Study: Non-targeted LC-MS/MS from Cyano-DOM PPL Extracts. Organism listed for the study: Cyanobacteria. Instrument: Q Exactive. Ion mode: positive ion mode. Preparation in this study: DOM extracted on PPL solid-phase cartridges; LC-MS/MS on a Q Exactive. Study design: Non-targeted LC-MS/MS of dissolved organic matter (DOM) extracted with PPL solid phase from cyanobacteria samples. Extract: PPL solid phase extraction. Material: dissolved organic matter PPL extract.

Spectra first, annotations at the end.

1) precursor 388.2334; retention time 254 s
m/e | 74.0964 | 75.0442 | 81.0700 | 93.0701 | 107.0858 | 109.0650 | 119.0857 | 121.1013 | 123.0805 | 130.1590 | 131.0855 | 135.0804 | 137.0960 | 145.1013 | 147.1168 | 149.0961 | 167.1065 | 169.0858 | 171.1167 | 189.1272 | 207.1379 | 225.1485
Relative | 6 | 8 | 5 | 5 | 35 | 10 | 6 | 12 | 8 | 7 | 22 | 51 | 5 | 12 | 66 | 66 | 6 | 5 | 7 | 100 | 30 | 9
label | - | C3H7O2+ | C6H9+ | C7H9+ | C8H11+ | C7H9O+ | C9H11+ | C9H13+ | C8H11O+ | - | C10H11+ | C9H11O+ | C9H13O+ | C11H13+ | C11H15+ | C10H13O+ | C10H15O2+ | C9H13O3+ | C13H15+ | C13H17O+ | C13H19O2+ | C13H21O3+
2) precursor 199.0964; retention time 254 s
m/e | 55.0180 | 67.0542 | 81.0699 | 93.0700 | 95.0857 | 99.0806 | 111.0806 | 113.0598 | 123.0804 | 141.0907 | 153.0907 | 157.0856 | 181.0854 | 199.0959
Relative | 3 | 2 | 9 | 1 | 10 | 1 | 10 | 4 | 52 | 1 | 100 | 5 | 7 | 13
label | - | - | C6H9+ | - | C7H11+ | - | C7H11O+ loss of C3H4O3 | - | C8H11O+ loss of C2H4O3 | - | C9H13O2+ loss of CH2O2 | C8H13O3+ loss of C2H2O | C10H13O3+ loss of H2O | C10H15O4+ precursor
3) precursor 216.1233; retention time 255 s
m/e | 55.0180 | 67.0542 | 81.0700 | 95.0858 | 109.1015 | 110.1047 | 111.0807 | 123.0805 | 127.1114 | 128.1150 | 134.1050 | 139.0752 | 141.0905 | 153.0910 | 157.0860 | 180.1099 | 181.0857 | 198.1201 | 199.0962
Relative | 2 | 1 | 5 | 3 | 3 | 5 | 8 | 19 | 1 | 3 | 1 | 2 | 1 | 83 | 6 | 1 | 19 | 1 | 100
label | - | - | C6H9+ | - | - | - | C7H11O+ | C8H11O+ loss of C2H7NO3 | - | - | - | - | - | C9H13O2+ loss of CH5NO2 | C8H13O3+ loss of C2H5NO | - | C10H13O3+ loss of H2O + NH3 | - | C10H15O4+ loss of NH3
4) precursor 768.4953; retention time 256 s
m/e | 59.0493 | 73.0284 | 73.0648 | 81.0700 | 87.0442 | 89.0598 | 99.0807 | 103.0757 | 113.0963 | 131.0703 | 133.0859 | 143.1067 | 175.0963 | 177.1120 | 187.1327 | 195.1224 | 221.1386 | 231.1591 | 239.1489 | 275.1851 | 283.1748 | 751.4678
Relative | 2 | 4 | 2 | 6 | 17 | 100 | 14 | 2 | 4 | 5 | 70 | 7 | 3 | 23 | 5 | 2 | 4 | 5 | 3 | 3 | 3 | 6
label | - | - | - | C6H9+ | C4H7O2+ | C4H9O2+ | C6H11O+ | - | C7H13O+ | C6H11O3+ | C6H13O3+ | C8H15O2+ | - | C8H17O4+ | C10H19O3+ | - | - | C12H23O4+ | - | - | - | C34H71O17+ loss of NH3
5) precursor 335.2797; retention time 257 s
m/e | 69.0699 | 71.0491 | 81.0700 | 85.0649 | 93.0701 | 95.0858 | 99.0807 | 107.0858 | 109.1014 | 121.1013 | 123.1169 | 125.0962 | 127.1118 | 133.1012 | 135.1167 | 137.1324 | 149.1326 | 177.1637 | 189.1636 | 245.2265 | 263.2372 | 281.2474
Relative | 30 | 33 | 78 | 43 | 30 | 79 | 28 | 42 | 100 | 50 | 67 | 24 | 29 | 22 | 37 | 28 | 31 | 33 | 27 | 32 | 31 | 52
label | C5H9+ | C4H7O+ | C6H9+ | C5H9O+ | C7H9+ | C7H11+ | C6H11O+ | C8H11+ | C8H13+ | C9H13+ | C9H15+ | C8H13O+ | C8H15O+ | C10H13+ | C10H15+ | C10H17+ | C11H17+ | C13H21+ | - | C18H29+ loss of H10O5 | C18H31O+ loss of H8O4 | C18H33O2+ loss of 3 H2O
6) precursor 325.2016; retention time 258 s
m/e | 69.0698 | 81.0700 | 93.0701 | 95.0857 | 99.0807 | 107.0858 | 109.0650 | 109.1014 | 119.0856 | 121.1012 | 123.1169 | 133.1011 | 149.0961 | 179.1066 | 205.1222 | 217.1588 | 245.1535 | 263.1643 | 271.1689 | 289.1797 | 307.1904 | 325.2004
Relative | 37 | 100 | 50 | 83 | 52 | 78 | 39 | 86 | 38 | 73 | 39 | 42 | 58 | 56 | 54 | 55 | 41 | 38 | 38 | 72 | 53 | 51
label | C5H9+ | C6H9+ | C7H9+ | C7H11+ | C6H11O+ | C8H11+ | C7H9O+ | C8H13+ | C9H11+ | C9H13+ | C9H15+ | C10H13+ | C10H13O+ | C11H15O2+ | C13H17O2+ | C15H21O+ | C16H21O2+ loss of C2H8O3 | C16H23O3+ loss of C2H6O2 | C18H23O2+ loss of 3 H2O | C18H25O3+ loss of 2 H2O | C18H27O4+ loss of H2O | C18H29O5+ precursor
7) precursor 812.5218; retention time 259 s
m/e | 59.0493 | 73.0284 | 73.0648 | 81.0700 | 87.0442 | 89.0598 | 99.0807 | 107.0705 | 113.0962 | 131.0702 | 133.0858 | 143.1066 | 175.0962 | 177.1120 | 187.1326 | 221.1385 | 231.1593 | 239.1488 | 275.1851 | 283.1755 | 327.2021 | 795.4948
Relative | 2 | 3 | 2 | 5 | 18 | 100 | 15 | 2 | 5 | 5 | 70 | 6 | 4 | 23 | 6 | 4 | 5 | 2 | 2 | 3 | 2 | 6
label | - | - | - | C6H9+ | C4H7O2+ | C4H9O2+ | C6H11O+ | - | C7H13O+ | C6H11O3+ | C6H13O3+ | C8H15O2+ | - | C8H17O4+ | C10H19O3+ | C10H21O5+ | C12H23O4+ | - | - | - | - | C36H75O18+ loss of NH3
8) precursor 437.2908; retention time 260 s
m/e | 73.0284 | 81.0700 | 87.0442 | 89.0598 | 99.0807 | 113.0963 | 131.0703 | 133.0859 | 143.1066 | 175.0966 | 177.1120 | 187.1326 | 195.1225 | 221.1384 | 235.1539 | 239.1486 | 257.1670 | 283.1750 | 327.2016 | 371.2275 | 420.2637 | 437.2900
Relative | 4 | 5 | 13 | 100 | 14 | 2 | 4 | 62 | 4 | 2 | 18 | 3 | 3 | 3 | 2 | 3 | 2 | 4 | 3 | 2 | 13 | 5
label | - | C6H9+ | C4H7O2+ | - | C6H11O+ | - | - | - | - | - | - | - | - | - | - | - | - | - | - | - | - | C25H41O6+ precursor
9) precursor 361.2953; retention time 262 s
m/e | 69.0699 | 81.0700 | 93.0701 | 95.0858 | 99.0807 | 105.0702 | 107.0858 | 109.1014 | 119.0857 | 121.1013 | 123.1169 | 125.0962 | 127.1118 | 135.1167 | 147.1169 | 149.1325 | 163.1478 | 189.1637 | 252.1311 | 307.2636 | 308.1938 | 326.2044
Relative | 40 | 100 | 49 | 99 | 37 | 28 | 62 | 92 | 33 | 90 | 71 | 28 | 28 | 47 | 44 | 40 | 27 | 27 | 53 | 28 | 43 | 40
label | C5H9+ | C6H9+ | C7H9+ | C7H11+ | C6H11O+ | C8H9+ | C8H11+ | C8H13+ | C9H11+ | C9H13+ | C9H15+ | C8H13O+ | C8H15O+ | C10H15+ | C11H15+ | C11H17+ | C12H19+ | C14H21+ | - | C20H35O2+ loss of 3 H2O | - | -
10) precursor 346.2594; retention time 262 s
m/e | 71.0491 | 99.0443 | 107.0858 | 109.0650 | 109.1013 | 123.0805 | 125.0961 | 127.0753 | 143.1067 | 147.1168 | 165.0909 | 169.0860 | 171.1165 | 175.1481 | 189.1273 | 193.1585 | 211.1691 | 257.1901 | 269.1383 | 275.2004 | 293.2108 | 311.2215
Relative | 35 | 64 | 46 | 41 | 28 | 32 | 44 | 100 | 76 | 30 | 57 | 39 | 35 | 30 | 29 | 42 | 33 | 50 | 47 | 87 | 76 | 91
label | C4H7O+ | C5H7O2+ | C8H11+ | C7H9O+ | C8H13+ | C8H11O+ | C8H13O+ | C7H11O2+ | C8H15O2+ | C11H15+ | C10H13O2+ | C9H13O3+ | C13H15+ | C13H19+ | C13H17O+ | - | C13H23O2+ | C18H25O+ loss of H11NO4 | - | C18H27O2+ loss of H9NO3 | C18H29O3+ loss of 2 H2O + NH3 | C18H31O4+ loss of H2O + NH3
11) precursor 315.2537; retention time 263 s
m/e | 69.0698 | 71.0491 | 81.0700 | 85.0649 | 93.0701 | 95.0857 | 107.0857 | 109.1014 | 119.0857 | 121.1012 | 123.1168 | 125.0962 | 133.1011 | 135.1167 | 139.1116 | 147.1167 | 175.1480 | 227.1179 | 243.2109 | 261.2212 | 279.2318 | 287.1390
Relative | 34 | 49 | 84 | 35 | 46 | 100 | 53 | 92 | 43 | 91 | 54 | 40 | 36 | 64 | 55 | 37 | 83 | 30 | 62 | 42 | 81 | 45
label | C5H9+ | C4H7O+ | C6H9+ | C5H9O+ | C7H9+ | C7H11+ | C8H11+ | C8H13+ | C9H11+ | C9H13+ | C9H15+ | C8H13O+ | C10H13+ | C10H15+ | C9H15O+ | C11H15+ | - | - | C18H27+ loss of H8O4 | C18H29O+ loss of 3 H2O | C18H31O2+ loss of 2 H2O | -
12) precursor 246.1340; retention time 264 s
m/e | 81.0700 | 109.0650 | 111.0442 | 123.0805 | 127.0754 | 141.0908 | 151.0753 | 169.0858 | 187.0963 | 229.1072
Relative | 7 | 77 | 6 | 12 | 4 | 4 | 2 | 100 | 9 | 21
label | C6H9+ | C7H9O+ | C6H7O2+ | C8H11O+ | - | C8H13O2+ | - | C9H13O3+ loss of C2H7NO2 | C9H15O4+ loss of C2H5NO | C11H17O5+ loss of NH3
13) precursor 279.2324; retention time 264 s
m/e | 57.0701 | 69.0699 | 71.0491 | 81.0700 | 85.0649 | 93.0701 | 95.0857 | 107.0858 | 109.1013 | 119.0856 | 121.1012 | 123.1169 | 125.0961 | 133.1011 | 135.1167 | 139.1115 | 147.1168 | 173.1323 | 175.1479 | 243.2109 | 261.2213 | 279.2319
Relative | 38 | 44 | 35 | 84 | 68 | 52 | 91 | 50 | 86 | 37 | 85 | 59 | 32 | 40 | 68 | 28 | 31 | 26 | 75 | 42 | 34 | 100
label | C4H9+ | C5H9+ | C4H7O+ | C6H9+ | C5H9O+ | C7H9+ | C7H11+ | C8H11+ | C8H13+ | C9H11+ | C9H13+ | C9H15+ | C8H13O+ | C10H13+ | C10H15+ | C9H15O+ | C11H15+ | - | C13H19+ | C18H27+ loss of 2 H2O | C18H29O+ loss of H2O | C18H31O2+ precursor
14) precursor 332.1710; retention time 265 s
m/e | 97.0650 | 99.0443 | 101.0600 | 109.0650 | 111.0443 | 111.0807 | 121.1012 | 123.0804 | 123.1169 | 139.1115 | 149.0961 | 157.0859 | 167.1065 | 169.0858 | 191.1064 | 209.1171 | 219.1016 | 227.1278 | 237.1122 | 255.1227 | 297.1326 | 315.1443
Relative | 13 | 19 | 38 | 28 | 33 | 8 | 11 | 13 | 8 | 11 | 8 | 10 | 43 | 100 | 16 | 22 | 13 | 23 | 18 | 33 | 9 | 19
label | C6H9O+ | C5H7O2+ | C5H9O2+ | C7H9O+ | C6H7O2+ | C7H11O+ | C9H13+ | C8H11O+ | C9H15+ | C9H15O+ | C10H13O+ | C8H13O3+ | C10H15O2+ | C9H13O3+ | C12H15O2+ | C12H17O3+ | C13H15O3+ | C12H19O4+ | C13H17O4+ loss of C2H9NO3 | C13H19O5+ loss of C2H7NO2 | C15H21O6+ loss of H2O + NH3 | C15H23O7+ loss of NH3
15) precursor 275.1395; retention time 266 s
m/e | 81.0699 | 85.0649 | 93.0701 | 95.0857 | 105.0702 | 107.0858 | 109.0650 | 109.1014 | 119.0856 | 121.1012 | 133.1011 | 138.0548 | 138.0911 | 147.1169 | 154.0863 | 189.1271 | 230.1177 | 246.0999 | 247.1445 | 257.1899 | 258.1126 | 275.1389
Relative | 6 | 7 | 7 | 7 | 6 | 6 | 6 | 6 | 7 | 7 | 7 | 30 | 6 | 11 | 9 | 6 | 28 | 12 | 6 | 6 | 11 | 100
label | C6H9+ | C5H9O+ | C7H9+ | C7H11+ | C8H9+ | C8H11+ | C7H9O+ | C8H13+ | C9H11+ | C9H13+ | C10H13+ | C7H8NO2+ | C8H12NO+ | C11H15+ | C8H12NO2+ | C13H17O+ loss of C2H2N2O2 | C14H16NO2+ loss of CH3NO | C13H14N2O3+• | C14H19N2O2+ loss of CO | - | C15H16NO3+ loss of NH3 | C15H19N2O3+ precursor
16) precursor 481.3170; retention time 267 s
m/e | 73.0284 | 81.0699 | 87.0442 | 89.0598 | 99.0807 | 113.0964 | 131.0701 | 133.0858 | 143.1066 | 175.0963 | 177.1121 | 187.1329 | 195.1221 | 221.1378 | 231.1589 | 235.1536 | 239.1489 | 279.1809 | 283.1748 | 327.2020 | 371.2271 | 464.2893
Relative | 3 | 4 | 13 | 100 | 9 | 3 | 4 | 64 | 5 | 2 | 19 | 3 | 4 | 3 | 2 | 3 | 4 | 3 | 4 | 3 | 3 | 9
label | - | C6H9+ | C4H7O2+ | - | C6H11O+ | - | C6H11O3+ | - | C8H15O2+ | - | - | - | - | - | - | - | C10H23O6+ | - | C12H27O7+ | - | - | -
17) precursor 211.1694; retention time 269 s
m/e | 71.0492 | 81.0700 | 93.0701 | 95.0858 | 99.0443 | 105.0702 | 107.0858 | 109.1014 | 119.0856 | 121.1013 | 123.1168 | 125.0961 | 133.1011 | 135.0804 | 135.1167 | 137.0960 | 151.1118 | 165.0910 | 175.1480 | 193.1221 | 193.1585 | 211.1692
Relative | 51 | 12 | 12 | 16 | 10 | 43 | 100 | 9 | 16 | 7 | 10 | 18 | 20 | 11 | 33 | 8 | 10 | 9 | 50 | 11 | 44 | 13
label | C4H7O+ | C6H9+ | C7H9+ | C7H11+ | C5H7O2+ | C8H9+ | C8H11+ | C8H13+ | - | C9H13+ loss of C4H10O2 | C9H15+ loss of C4H8O2 | C8H13O+ loss of C5H10O | C10H13+ loss of C3H10O2 | - | C10H15+ loss of C3H8O2 | C9H13O+ loss of C4H10O | C10H15O+ loss of C3H8O | - | C13H19+ loss of 2 H2O | - | C13H21O+ loss of H2O | C13H23O2+ precursor
18) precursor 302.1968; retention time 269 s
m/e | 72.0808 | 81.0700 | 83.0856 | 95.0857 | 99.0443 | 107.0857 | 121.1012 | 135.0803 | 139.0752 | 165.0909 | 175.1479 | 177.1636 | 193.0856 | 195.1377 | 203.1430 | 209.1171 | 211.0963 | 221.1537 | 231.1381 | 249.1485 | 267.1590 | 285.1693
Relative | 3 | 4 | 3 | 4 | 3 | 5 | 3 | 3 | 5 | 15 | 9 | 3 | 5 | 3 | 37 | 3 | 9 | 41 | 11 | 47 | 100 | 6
label | - | C6H9+ | - | - | - | C8H11+ | - | - | C8H11O2+ | C10H13O2+ | C13H19+ | - | - | - | C14H19O+ loss of CH9NO4 | - | - | C14H21O2+ loss of CH7NO3 | C15H19O2+ loss of H9NO3 | C15H21O3+ loss of 2 H2O + NH3 | C15H23O4+ loss of H2O + NH3 | C15H25O5+ loss of NH3
19) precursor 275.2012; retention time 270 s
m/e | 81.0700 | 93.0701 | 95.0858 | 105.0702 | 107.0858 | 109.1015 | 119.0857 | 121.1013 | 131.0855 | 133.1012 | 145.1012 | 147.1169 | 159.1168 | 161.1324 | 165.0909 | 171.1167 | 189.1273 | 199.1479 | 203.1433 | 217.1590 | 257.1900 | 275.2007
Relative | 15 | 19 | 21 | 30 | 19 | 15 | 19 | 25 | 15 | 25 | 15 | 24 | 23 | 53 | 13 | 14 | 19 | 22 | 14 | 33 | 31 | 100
label | C6H9+ | C7H9+ | C7H11+ | C8H9+ | C8H11+ | C8H13+ | C9H11+ | C9H13+ | C10H11+ | C10H13+ | C11H13+ | C11H15+ | C12H15+ | C12H17+ | C10H13O2+ | C13H15+ | C13H17O+ loss of C5H10O | C15H19+ loss of C3H8O2 | C14H19O+ loss of C4H8O | C15H21O+ loss of C3H6O | C18H25O+ loss of H2O | C18H27O2+ precursor
20) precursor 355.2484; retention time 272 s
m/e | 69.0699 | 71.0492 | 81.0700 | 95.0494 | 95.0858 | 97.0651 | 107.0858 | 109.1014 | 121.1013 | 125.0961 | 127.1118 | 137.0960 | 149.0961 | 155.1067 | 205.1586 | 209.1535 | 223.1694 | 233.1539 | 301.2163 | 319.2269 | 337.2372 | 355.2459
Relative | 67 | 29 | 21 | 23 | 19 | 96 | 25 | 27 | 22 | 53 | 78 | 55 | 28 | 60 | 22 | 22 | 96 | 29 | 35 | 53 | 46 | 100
label | C5H9+ | C4H7O+ | C6H9+ | C6H7O+ | C7H11+ | C6H9O+ | C8H11+ | C8H13+ | C9H13+ | C8H13O+ | C8H15O+ | C9H13O+ | C10H13O+ | C9H15O2+ | C14H21O+ | C13H21O2+ | C14H23O2+ | - | C20H29O2+ loss of 3 H2O | C20H31O3+ loss of 2 H2O | C20H33O4+ loss of H2O | C20H35O5+ precursor
21) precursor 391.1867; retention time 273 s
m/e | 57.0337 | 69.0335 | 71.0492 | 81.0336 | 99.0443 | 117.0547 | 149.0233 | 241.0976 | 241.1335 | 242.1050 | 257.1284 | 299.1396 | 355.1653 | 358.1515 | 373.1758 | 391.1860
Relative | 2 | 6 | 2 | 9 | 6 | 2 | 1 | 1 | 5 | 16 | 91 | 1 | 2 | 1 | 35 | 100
label | - | C4H5O+ | - | C5H5O+ | C5H7O2+ | - | - | - | C15H17N2O+ | C14H14N2O2+• | C15H17N2O2+ | - | - | - | C20H25N2O5+ loss of H2O | C20H27N2O6+ precursor
22) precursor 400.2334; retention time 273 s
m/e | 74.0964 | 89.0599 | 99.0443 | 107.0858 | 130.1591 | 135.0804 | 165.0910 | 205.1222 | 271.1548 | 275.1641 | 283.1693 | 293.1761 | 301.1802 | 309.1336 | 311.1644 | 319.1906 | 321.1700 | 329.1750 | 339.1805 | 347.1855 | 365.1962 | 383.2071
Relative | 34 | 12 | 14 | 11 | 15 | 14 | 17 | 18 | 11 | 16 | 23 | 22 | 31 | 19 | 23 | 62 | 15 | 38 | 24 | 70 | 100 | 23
label | - | C4H9O2+ | C5H7O2+ | C8H11+ | - | C9H11O+ | C10H13O2+ | C13H17O2+ | C14H23O5+ | C17H23O3+ | C19H23O2+ | - | C19H25O3+ loss of CH9NO4 | - | C20H23O3+ loss of H11NO4 | C19H27O4+ loss of CH7NO3 | C18H25O5+ loss of C2H9NO2 | C20H25O4+ loss of H9NO3 | C18H27O6+ loss of C2H7NO | C20H27O5+ loss of 2 H2O + NH3 | C20H29O6+ loss of H2O + NH3 | C20H31O7+ loss of NH3
23) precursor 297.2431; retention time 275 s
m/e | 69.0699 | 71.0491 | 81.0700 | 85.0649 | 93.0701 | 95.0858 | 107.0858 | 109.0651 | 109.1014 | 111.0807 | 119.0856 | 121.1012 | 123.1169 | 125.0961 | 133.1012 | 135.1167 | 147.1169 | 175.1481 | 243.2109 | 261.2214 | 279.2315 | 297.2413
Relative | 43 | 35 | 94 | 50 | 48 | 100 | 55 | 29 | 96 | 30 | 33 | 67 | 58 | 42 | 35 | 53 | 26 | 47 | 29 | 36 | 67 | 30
label | C5H9+ | C4H7O+ | C6H9+ | C5H9O+ | C7H9+ | C7H11+ | C8H11+ | C7H9O+ | C8H13+ | C7H11O+ | C9H11+ | C9H13+ | C9H15+ | C8H13O+ | C10H13+ | C10H15+ | C11H15+ | - | C18H27+ loss of 3 H2O | C18H29O+ loss of 2 H2O | C18H31O2+ loss of H2O | C18H33O3+ precursor
24) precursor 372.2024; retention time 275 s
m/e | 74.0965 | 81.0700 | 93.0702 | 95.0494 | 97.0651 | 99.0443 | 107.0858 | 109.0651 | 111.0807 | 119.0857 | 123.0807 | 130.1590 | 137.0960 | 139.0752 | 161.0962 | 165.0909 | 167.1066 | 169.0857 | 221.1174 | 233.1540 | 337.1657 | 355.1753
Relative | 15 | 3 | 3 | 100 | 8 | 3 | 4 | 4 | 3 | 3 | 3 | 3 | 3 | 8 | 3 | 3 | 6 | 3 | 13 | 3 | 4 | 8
label | - | - | - | C6H7O+ | C6H9O+ | - | - | - | - | - | - | - | - | C8H11O2+ | - | - | C10H15O2+ | - | C13H17O3+ | - | - | C18H27O7+ loss of NH3
25) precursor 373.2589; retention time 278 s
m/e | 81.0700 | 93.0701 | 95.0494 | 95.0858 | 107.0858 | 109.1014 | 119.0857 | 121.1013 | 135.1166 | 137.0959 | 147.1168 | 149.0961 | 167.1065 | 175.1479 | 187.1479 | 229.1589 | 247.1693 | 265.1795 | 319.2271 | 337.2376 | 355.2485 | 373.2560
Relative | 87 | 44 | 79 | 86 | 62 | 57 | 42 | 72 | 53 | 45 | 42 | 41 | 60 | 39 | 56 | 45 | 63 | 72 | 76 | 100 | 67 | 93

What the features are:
1 (388.2334): Ion formula C19H34NO7+; adduct and structure open.
2 (199.0964): Ion formula C10H15O4+; adduct and structure open.
3 (216.1233): Ion formula C10H18NO4+; adduct and structure open.
4 (768.4953): Ion C34H74NO17+, likely [M+NH4]+ of C34H70O17; structure open. Likely class: Organooxygen compounds.
Chance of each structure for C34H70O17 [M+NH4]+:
- CCC(CO)(COCCOCCOCCOCCOCCOCCOCCO)COCCOCCOCCOCCOCCOCCOCCO (in silico) (7%)
- CCC(COCCOCCOCCOCCO)(COCCOCCOCCOCCOCCO)COCCOCCOCCOCCOCCO (in silico) (4%)
- none of these (89%)
5 (335.2797): Ion C18H39O5+, likely [M+H]+ of C18H38O5; structure open. Likely class: Fatty Acyls.
6 (325.2016): Ion formula C18H29O5+; adduct and structure open.
7 (812.5218): Ion C36H78NO18+, likely [M+NH4]+ of C36H74O18; structure open. Likely class: Organooxygen compounds.
Chance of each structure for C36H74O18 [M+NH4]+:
- CCC(COCCOCCOCCOCCOCCO)(COCCOCCOCCOCCOCCO)COCCOCCOCCOCCOCCO (30%)
- CCC(COCCOCCOCCOCCO)(COCCOCCOCCOCCO)COCCOCCOCCOCCOCCOCCOCCO (in silico) (5%)
- CCC(CO)(COCCOCCOCCOCCOCCOCCOCCO)COCCOCCOCCOCCOCCOCCOCCOCCO (in silico) (4%)
- none of these (61%)
8 (437.2908): The ion is best explained as C25H41O6+.
9 (361.2953): Ion C20H41O5+, likely [M+H]+ of C20H40O5; structure open.
10 (346.2594): Ion C18H36NO5+, likely [M+NH4]+ of C18H32O5; structure open.
11 (315.2537): Ion C18H35O4+, likely [M+H]+ of C18H34O4; structure open. Likely class: Fatty Acyls.
12 (246.1340): Ion formula C11H20NO5+; adduct and structure open.
13 (279.2324): Ion formula C18H31O2+; adduct and structure open. Likely class: Fatty Acyls.
14 (332.1710): Ion formula C15H26NO7+; adduct and structure open.
15 (275.1395): Ion C15H19N2O3+, likely [M+H]+ of C15H18N2O3; structure open.
16 (481.3170): Precursor ion composition C27H45O7+; no structure assigned.
17 (211.1694): Ion formula C13H23O2+; adduct and structure open.
18 (302.1968): Ion formula C15H28NO5+; adduct and structure open.
19 (275.2012): Ion formula C18H27O2+; adduct and structure open.
20 (355.2484): Ion formula C20H35O5+; adduct and structure open.
21 (391.1867): Ion C20H27N2O6+, likely [M+H]+ of C20H26N2O6; structure open.
22 (400.2334): Ion formula C20H34NO7+; adduct and structure open.
23 (297.2431): Ion formula C18H33O3+; adduct and structure open.
24 (372.2024): Ion formula C18H30NO7+; adduct and structure open.
25 (373.2589): No confident match or formula.
